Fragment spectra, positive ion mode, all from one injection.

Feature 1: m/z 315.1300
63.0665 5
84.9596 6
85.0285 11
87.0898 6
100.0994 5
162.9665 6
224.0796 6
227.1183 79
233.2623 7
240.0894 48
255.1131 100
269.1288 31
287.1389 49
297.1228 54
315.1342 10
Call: Not annotated. Retention time: 257 s.

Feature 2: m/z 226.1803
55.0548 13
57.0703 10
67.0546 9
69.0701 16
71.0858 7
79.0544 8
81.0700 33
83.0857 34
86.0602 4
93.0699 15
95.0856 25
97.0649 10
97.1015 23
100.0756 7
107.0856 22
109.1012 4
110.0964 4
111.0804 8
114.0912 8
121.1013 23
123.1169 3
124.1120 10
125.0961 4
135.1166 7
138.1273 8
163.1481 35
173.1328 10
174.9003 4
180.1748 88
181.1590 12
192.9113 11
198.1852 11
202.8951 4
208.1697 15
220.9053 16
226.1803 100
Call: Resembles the [M+H-H2O]+ spectrum of FA 13:1;O2 (m/z 227.1642); the precursor differs by +HN -O. (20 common, 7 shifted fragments) That gives C13H24NO2+. Reads as O replaced by NH (such as acid to amide). The link is tentative. Retention time: 258 s.
Annotated peaks: 226.1803 C13H24NO2+ (precursor); 181.1590 C12H21O+; 180.1748 C12H22N+; 163.1481 C12H19+; 138.1273 C9H16N+; 135.1166 C10H15+; 125.0961 C8H13O+; 124.1120 C8H14N+; 123.1169 C9H15+; 121.1013 C9H13+; 114.0912 C6H12NO+; 111.0804 C7H11O+; 110.0964 C7H12N+; 109.1012 C8H13+; 107.0856 C8H11+; 100.0756 C5H10NO+; 97.1015 C7H13+; 97.0649 C6H9O+; 95.0856 C7H11+; 93.0699 C7H9+; 83.0857 C6H11+; 81.0700 C6H9+; 79.0544 C6H7+; 71.0858 C5H11+; 69.0701 C5H9+; 67.0546 C5H7+; 57.0703 C4H9+; 55.0548 C4H7+

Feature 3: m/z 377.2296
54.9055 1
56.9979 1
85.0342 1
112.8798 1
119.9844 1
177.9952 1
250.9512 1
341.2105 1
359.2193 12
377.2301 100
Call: Ion formula C20H34NaO5+; adduct and structure open. Estimated probability 0.96. Retention time: 285 s.
Annotated peaks: 377.2301 C20H34NaO5+ (precursor); 359.2193 C20H32NaO4+; 56.9979 C2HO2+

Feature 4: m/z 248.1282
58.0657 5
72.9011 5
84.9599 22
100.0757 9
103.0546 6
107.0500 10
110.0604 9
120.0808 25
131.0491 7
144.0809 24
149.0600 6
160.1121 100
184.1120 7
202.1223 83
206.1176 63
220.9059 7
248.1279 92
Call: Ion C14H18NO3+, likely [M+H]+ of C14H17NO3; structure open. Class: Carboxylic acids and derivatives. Estimated probability 0.98. Retention time: 241 s.
Annotated peaks: 248.1279 C14H18NO3+ (precursor); 206.1176 C12H16NO2+; 202.1223 C13H16NO+; 184.1120 C13H14N+; 160.1121 C11H14N+; 149.0600 C9H9O2+; 144.0809 C10H10N+; 131.0491 C9H7O+; 120.0808 C8H10N+; 110.0604 C6H8NO+; 107.0500 C7H7O+; 103.0546 C8H7+; 100.0757 C5H10NO+; 58.0657 C3H8N+
Candidates for C14H17NO3 [M+H]+, with the chance of each: 2-(4-oxopent-2-en-2-ylamino)-3-phenylpropanoic acid, CC(=O)C=C(C)NC(Cc1ccccc1)C(=O)O: 44%; not listed: 56%

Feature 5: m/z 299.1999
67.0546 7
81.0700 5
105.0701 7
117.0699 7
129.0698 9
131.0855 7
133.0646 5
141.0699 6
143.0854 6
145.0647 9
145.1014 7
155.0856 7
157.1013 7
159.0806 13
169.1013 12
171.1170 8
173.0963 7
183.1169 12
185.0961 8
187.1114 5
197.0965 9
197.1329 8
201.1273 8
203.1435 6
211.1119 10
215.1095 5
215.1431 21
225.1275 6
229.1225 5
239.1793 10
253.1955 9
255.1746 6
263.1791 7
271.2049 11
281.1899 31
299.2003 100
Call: Ion formula C20H27O2+; adduct and structure open. Estimated probability 1.00. Retention time: 270 s.
Annotated peaks: 299.2003 C20H27O2+ (precursor); 281.1899 C20H25O+; 271.2049 C19H27O+; 263.1791 C20H23+; 255.1746 C18H23O+; 253.1955 C19H25+; 239.1793 C18H23+; 229.1225 C15H17O2+; 225.1275 C16H17O+; 215.1431 C15H19O+; 211.1119 C15H15O+; 203.1435 C14H19O+; 201.1273 C14H17O+; 197.1329 C15H17+; 197.0965 C14H13O+; 187.1114 C13H15O+; 185.0961 C13H13O+; 183.1169 C14H15+; 173.0963 C12H13O+; 171.1170 C13H15+; 169.1013 C13H13+; 159.0806 C11H11O+; 157.1013 C12H13+; 155.0856 C12H11+; 145.1014 C11H13+; 145.0647 C10H9O+; 143.0854 C11H11+; 141.0699 C11H9+; 133.0646 C9H9O+; 131.0855 C10H11+; 129.0698 C10H9+; 117.0699 C9H9+; 105.0701 C8H9+; 81.0700 C6H9+; 67.0546 C5H7+

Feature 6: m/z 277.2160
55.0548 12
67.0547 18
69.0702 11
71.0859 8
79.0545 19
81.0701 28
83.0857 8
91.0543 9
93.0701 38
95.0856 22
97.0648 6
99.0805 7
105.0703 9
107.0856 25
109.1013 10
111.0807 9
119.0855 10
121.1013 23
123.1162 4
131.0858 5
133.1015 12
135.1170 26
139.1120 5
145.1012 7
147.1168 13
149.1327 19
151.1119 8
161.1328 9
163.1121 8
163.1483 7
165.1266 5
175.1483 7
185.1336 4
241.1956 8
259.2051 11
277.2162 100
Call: Ion formula C18H29O2+; adduct and structure open. Estimated probability 1.00. Retention time: 264 s.
Annotated peaks: 277.2162 C18H29O2+ (precursor); 259.2051 C18H27O+; 241.1956 C18H25+; 175.1483 C13H19+; 165.1266 C11H17O+; 163.1483 C12H19+; 163.1121 C11H15O+; 161.1328 C12H17+; 151.1119 C10H15O+; 149.1327 C11H17+; 147.1168 C11H15+; 145.1012 C11H13+; 139.1120 C9H15O+; 135.1170 C10H15+; 133.1015 C10H13+; 131.0858 C10H11+; 123.1162 C9H15+; 121.1013 C9H13+; 119.0855 C9H11+; 111.0807 C7H11O+; 109.1013 C8H13+; 107.0856 C8H11+; 105.0703 C8H9+; 99.0805 C6H11O+; 97.0648 C6H9O+; 95.0856 C7H11+; 93.0701 C7H9+; 91.0543 C7H7+; 83.0857 C6H11+; 81.0701 C6H9+; 79.0545 C6H7+; 71.0859 C5H11+; 69.0702 C5H9+; 67.0547 C5H7+; 55.0548 C4H7+

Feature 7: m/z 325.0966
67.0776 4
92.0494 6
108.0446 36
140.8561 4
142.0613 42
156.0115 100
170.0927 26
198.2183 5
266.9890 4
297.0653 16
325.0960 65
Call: Ion C13H17N4O4S+, likely [M+H]+ of C13H16N4O4S; structure open. Class: Benzene and substituted derivatives. Estimated probability 0.99. Retention time: 244 s.
Annotated peaks: 325.0960 C13H17N4O4S+ (precursor); 297.0653 C11H13N4O4S+; 170.0927 C7H12N3O2+; 156.0115 C6H6NO2S+; 142.0613 C5H8N3O2+; 108.0446 C6H6NO+; 92.0494 C6H6N+
Candidates for C13H16N4O4S [M+H]+, with the chance of each: CCOc1nc(NS(=O)(=O)c2ccc(N)cc2)cc(OC)n1 (in silico): 9%; CCOc1cc(NS(=O)(=O)c2ccc(N)cc2)nc(OC)n1 (in silico): 5%; CCOc1cc(OC)nc(NS(=O)(=O)c2ccc(N)cc2)n1 (in silico): 3%; not listed: 83%

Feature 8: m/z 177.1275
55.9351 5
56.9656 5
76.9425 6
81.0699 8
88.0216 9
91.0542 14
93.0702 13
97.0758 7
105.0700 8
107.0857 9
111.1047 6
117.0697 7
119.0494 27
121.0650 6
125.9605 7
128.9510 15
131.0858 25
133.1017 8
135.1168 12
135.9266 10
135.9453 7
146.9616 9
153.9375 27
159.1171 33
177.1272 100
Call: Ion formula C12H17O+; adduct and structure open. Estimated probability 0.99. Retention time: 265 s.
Annotated peaks: 177.1272 C12H17O+ (precursor); 159.1171 C12H15+; 135.1168 C10H15+; 133.1017 C10H13+; 131.0858 C10H11+; 121.0650 C8H9O+; 119.0494 C8H7O+; 117.0697 C9H9+; 107.0857 C8H11+; 105.0700 C8H9+; 93.0702 C7H9+; 91.0542 C7H7+; 81.0699 C6H9+
Candidates for C12H16O [M+H]+, with the chance of each: 4-methyltricyclo[6.3.0.01,5]undec-3-en-6-one, CC1=CCC23CCCC2CC(=O)C13: 4%; 4a,8-dimethyl-2,3,4,7-tetrahydronaphthalen-1-one, CC1=C2C(=O)CCCC2(C)C=CC1: 3%; 8-methyltricyclo[5.4.0.01,8]undec-9-en-6-one, CC12C=CCC13CCCCC(=O)C23: 3%; not listed: 90%

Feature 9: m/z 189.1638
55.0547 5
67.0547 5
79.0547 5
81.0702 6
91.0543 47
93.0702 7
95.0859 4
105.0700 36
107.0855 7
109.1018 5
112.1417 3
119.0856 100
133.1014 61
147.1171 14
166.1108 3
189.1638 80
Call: Ion formula C14H21+; adduct and structure open. Estimated probability 1.00. Retention time: 234 s.
Annotated peaks: 189.1638 C14H21+ (precursor); 147.1171 C11H15+; 133.1014 C10H13+; 119.0856 C9H11+; 109.1018 C8H13+; 107.0855 C8H11+; 105.0700 C8H9+; 95.0859 C7H11+; 93.0702 C7H9+; 91.0543 C7H7+; 81.0702 C6H9+; 79.0547 C6H7+; 67.0547 C5H7+; 55.0547 C4H7+

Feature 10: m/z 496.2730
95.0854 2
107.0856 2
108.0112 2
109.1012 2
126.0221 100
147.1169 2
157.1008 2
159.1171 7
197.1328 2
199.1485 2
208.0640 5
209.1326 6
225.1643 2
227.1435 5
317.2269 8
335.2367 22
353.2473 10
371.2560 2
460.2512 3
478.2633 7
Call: Ion C26H42NO6S+, likely [M+H]+ of C26H41NO6S; structure open. Class: Steroids and steroid derivatives. Estimated probability 0.84. Retention time: 244 s.
Annotated peaks: 478.2633 C26H40NO5S+; 353.2473 C24H33O2+; 335.2367 C24H31O+; 317.2269 C24H29+; 227.1435 C16H19O+; 209.1326 C16H17+; 208.0640 C7H14NO4S+; 159.1171 C12H15+; 126.0221 C2H8NO3S+

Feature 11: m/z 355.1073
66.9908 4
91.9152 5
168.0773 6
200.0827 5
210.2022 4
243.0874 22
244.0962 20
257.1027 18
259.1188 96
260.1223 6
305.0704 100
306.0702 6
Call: Ion C14H19N4O5S+, likely [M+H]+ of C14H18N4O5S; structure open. Estimated probability 0.96. Retention time: 246 s.
Annotated peaks: 305.0704 C13H13N4O3S+; 259.1188 C13H15N4O2+; 257.1027 C13H13N4O2+; 244.0962 C12H12N4O2+•; 243.0874 C12H11N4O2+; 200.0827 C11H10N3O+; 168.0773 C7H10N3O2+

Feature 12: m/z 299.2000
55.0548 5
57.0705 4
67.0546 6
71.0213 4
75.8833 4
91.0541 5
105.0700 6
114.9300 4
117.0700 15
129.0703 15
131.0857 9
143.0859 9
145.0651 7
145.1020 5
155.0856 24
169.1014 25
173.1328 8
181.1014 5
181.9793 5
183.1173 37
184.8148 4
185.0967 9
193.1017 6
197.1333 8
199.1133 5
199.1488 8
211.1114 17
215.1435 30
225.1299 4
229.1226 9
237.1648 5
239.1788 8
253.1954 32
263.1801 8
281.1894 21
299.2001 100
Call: Ion formula C20H27O2+; adduct and structure open. Estimated probability 1.00. Retention time: 234 s.
Annotated peaks: 299.2001 C20H27O2+ (precursor); 281.1894 C20H25O+; 263.1801 C20H23+; 253.1954 C19H25+; 239.1788 C18H23+; 237.1648 C18H21+; 229.1226 C15H17O2+; 215.1435 C15H19O+; 211.1114 C15H15O+; 199.1488 C15H19+; 197.1333 C15H17+; 185.0967 C13H13O+; 183.1173 C14H15+; 181.1014 C14H13+; 173.1328 C13H17+; 169.1014 C13H13+; 155.0856 C12H11+; 145.1020 C11H13+; 145.0651 C10H9O+; 143.0859 C11H11+; 131.0857 C10H11+; 129.0703 C10H9+; 117.0700 C9H9+; 105.0700 C8H9+; 91.0541 C7H7+; 67.0546 C5H7+; 57.0705 C4H9+; 55.0548 C4H7+

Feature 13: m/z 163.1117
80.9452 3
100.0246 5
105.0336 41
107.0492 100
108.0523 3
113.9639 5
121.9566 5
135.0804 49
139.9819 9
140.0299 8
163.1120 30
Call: Ion formula C11H15O+; adduct and structure open. Estimated probability 0.99. Retention time: 261 s.
Annotated peaks: 163.1120 C11H15O+ (precursor); 135.0804 C9H11O+; 107.0492 C7H7O+; 105.0336 C7H5O+

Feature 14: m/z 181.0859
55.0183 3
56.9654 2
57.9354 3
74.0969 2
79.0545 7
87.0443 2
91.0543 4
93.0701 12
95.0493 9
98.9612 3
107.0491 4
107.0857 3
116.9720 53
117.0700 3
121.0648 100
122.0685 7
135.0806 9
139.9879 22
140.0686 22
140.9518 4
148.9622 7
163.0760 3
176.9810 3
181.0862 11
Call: Ion formula C10H13O3+; adduct and structure open. Estimated probability 1.00. Retention time: 235 s.
Annotated peaks: 181.0862 C10H13O3+ (precursor); 135.0806 C9H11O+; 121.0648 C8H9O+; 95.0493 C6H7O+; 93.0701 C7H9+; 79.0545 C6H7+

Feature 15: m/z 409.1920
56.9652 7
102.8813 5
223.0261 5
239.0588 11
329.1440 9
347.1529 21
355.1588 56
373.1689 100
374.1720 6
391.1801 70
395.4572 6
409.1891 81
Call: Unknown. Retention time: 234 s.

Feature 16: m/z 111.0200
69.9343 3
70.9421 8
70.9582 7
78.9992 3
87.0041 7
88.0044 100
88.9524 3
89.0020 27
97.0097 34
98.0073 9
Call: Unassigned. Retention time: 264 s.

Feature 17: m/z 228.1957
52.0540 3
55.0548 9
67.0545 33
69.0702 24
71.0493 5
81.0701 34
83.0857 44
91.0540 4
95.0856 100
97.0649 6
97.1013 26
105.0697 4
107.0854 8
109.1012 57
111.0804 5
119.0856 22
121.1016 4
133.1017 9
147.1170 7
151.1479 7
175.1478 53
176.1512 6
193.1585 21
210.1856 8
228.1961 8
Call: Ion formula C13H26NO2+; adduct and structure open. Estimated probability 1.00. Retention time: 282 s.
Annotated peaks: 228.1961 C13H26NO2+ (precursor); 210.1856 C13H24NO+; 193.1585 C13H21O+; 175.1478 C13H19+; 151.1479 C11H19+; 147.1170 C11H15+; 133.1017 C10H13+; 121.1016 C9H13+; 119.0856 C9H11+; 111.0804 C7H11O+; 109.1012 C8H13+; 107.0854 C8H11+; 105.0697 C8H9+; 97.1013 C7H13+; 97.0649 C6H9O+; 95.0856 C7H11+; 91.0540 C7H7+; 83.0857 C6H11+; 81.0701 C6H9+; 71.0493 C4H7O+; 69.0702 C5H9+; 67.0545 C5H7+; 55.0548 C4H7+

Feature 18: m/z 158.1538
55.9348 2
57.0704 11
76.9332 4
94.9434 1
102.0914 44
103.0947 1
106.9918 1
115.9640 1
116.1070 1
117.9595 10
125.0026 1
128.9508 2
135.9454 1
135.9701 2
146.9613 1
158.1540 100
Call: Ion C9H20NO+, likely [M+H]+ of C9H19NO; structure open. Estimated probability 0.93. Retention time: 276 s.
Annotated peaks: 158.1540 C9H20NO+ (precursor); 102.0914 C5H12NO+; 57.0704 C4H9+

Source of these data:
Organism: Mus musculus
MS platform: Q Exactive
Preparation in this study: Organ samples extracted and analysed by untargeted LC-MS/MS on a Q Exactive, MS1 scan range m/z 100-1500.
Material: lung
Sex: female
Dataset: ABX 3D Mouse Plates 22-28
MassIVE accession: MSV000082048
